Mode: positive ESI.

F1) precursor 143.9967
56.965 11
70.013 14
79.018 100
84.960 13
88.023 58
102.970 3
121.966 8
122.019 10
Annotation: Unassigned. It comes off at 3.8 min.

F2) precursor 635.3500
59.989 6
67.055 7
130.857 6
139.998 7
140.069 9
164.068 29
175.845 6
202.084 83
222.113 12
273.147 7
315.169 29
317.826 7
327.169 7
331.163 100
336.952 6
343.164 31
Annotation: Not annotated. It comes off at 3.8 min.

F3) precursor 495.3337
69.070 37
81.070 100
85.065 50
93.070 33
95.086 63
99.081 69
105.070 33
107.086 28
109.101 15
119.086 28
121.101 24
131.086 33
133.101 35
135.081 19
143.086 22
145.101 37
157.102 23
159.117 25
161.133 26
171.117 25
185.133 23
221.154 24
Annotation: Ion formula C28H47O7+; adduct and structure open. Estimated probability 0.99. It comes off at 3.9 min.
Fragment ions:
  69.070: C5H9+
  81.070: C6H9+
  85.065: C5H9O+
  93.070: C7H9+
  95.086: C7H11+
  99.081: C6H11O+
  105.070: C8H9+
  107.086: C8H11+
  109.101: C8H13+
  119.086: C9H11+
  121.101: C9H13+
  131.086: C10H11+
  133.101: C10H13+
  135.081: C9H11O+
  143.086: C11H11+
  145.101: C11H13+
  157.102: C12H13+
  159.117: C12H15+
  161.133: C12H17+
  171.117: C13H15+
  185.133: C14H17+
  221.154: C14H21O2+
Chance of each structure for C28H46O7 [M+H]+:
  Pladienolide A, CCC(O)C(C)C1OC1CC(C)C=CC=C(C)C1OC(=O)CC(O)CCC(C)(O)C(O)C=CC1C (0.10)
  CCC(O)C(C)C1OC1CC(C)C=CC=CC1OC(=O)C(C)C(O)CCC(C)(O)C(O)C=CC1C (0.07)
  CCC(O)C(C)C1OC1CC(C)(O)C=CC=C(C)C1OC(=O)CC(O)CCC(C)(O)CC=CC1C (0.04)
  CCC(O)C(C)C1OC1CC(C)C=CC=C(C)C1OC(=O)CC(O)CCC(C)(O)CCC(=O)C1C (0.03)
  other (0.76)

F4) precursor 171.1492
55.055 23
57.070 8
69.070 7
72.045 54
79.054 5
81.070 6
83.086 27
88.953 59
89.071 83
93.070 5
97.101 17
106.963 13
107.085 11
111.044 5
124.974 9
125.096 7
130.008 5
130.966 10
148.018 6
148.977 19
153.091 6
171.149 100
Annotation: Ion formula C9H19N2O+; adduct and structure open. Estimated probability 0.96. It comes off at 3.9 min.
Fragment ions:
  55.055: C4H7+ (C5H12N2O lost)
  57.070: C4H9+ (C5H10N2O lost)
  69.070: C5H9+ (C4H10N2O lost)
  72.045: C3H6NO+ (C6H13N lost)
  79.054: C6H7+ (C3H12N2O lost)
  81.070: C6H9+ (C3H10N2O lost)
  83.086: C6H11+ (C3H8N2O lost)
  89.071: C3H9N2O+ (C6H10 lost)
  93.070: C7H9+ (C2H10N2O lost)
  97.101: C7H13+ (C2H6N2O lost)
  107.085: C8H11+ (CH8N2O lost)
  125.096: C8H13O+ (CH6N2 lost)
  171.149: precursor
Chance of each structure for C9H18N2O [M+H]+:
  3-Cyclohexyl-1,1-dimethylurea, CN(C)C(=O)NC1CCCCC1 (0.36)
  other (0.64)

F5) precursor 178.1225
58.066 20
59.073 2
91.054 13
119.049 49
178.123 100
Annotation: Ion formula C11H16NO+; adduct and structure open. Likely class: Benzene and substituted derivatives. Estimated probability 1.00. It comes off at 4.0 min.
Fragment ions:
  58.066: C3H8N+ (C8H8O lost)
  91.054: C7H7+ (C4H9NO lost)
  119.049: C8H7O+ (C3H9N lost)
  178.123: precursor
Chance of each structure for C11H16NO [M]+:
  (3-formylphenyl)methyl-trimethylazanium, C[N+](C)(C)Cc1cccc(C=O)c1 (0.31)
  (2-formylphenyl)methyl-trimethylazanium, C[N+](C)(C)Cc1ccccc1C=O (0.27)
  trimethyl(phenacyl)azanium, C[N+](C)(C)CC(=O)c1ccccc1 (0.16)
  (4-formylphenyl)methyl-trimethylazanium, C[N+](C)(C)Cc1ccc(C=O)cc1 (0.04)
  other (0.22)

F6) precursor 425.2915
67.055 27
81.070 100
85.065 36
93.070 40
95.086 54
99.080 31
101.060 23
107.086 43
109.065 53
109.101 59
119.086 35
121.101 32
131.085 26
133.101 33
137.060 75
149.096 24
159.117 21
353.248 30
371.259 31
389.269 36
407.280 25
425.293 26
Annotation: Best ion formula, uncertain: C24H41O6+. This ion alone may not settle the call. Estimated probability 0.84. It comes off at 4.0 min.
Fragment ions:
  67.055: C5H7+
  81.070: C6H9+
  85.065: C5H9O+
  93.070: C7H9+
  95.086: C7H11+
  99.080: C6H11O+
  101.060: C5H9O2+
  107.086: C8H11+
  109.065: C7H9O+
  109.101: C8H13+
  119.086: C9H11+
  121.101: C9H13+
  131.085: C10H11+
  133.101: C10H13+
  137.060: C8H9O2+
  149.096: C10H13O+
  159.117: C12H15+
  353.248: C24H33O2+ (H8O4 lost)
  371.259: C24H35O3+ (3 H2O lost)
  389.269: C24H37O4+ (2 H2O lost)
  407.280: C24H39O5+ (H2O lost)
  425.293: precursor

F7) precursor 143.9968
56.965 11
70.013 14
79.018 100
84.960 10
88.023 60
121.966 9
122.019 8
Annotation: Unassigned. It comes off at 4.0 min.

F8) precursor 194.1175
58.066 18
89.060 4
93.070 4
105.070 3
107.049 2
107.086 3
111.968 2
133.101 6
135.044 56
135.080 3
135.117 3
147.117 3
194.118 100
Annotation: Ion formula C11H16NO2+; adduct and structure open. Estimated probability 1.00. It comes off at 4.0 min.
Fragment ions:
  58.066: C3H8N+ (C8H8O2 lost)
  93.070: C7H9+ (C4H7NO2 lost)
  105.070: C8H9+ (C3H7NO2 lost)
  107.086: C8H11+ (C3H5NO2 lost)
  133.101: C10H13+ (CH3NO2 lost)
  135.044: C8H7O2+ (C3H9N lost)
  135.080: C9H11O+ (C2H5NO lost)
  135.117: C10H15+ (CHNO2 lost)
  194.118: precursor
Chance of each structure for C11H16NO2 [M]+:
  (4-carboxyphenyl)methyl-trimethylazanium, C[N+](C)(C)Cc1ccc(C(=O)O)cc1 (0.30)
  other (0.70)

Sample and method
Acquired on: Q Exactive
Sample: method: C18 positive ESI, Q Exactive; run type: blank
Title: Amerindians UrbanizationGradient
